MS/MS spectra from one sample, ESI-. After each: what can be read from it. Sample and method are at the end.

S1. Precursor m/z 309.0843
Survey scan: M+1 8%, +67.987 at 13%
strong (>30%): 135.0307 [C5H3N4O-]
medium (5-30%): 149.0462 177.0418 [C7H5N4O2-] 309.0844 [C12H13N4O6- (precursor)] 92.0251 [C4H2N3-] 65.9496 104.9070 245.0018 65.0568 114.0154
What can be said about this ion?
Likely formula C12H14N4O6 ([M-H]-, ion C12H13N4O6-). (p = 0.95). Observed at 5.5 min. Energy setting: 35.

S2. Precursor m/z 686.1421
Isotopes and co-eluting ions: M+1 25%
strong (>30%): 78.9587 [O3P-] 686.1398 [C21H34N7O13P2S- (precursor)] 339.0780
medium (5-30%): 408.0107 346.0572 96.9693 [H2O4P-] 419.0446 337.2791 617.2254 393.1450 243.1458 257.7243 92.0632 158.9251 60.0493
Identity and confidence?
[M-H]- of C21H35N7O13P2S. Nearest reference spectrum 3'-Dephosphocoenzyme A, CC(C)(COP(=O)(O)OP(=O)(O)OCC1OC(n2cnc3c(N)ncnc32)C(O)C1O)C(O)C(=O)NCCC(=O)NCCS; the fit is partial, so an isomer is as likely. Compound class: Nucleosides, nucleotides, and analogues / Purine nucleotides. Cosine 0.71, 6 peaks. Observed at 4.9 min. Energy setting: 35.

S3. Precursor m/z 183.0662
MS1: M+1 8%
strong (>30%): 139.0759 [C8H11O2- (loss of CO2)] 121.0654 [C8H9O- (loss of CH2O3)] 110.0368 [C6H6O2-•] 124.0525 [C7H8O2-•] 97.0653 [C6H9O- (loss of C3H2O3)]
medium (5-30%): 177.0893
Which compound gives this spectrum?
Likely formula C9H12O4 ([M-H]-, ion C9H11O4-). (p = 0.97). Observed at 6.0 min. Energy setting: 35.

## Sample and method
Sample origin: Vibrio cholerae
Instrument: Thermo Fusion Orbitrap
Sample metadata: material: bacterial cells; method: rp neg; strain: N16961 background; factor: mutanat; sample source: Bacterial origin
Study: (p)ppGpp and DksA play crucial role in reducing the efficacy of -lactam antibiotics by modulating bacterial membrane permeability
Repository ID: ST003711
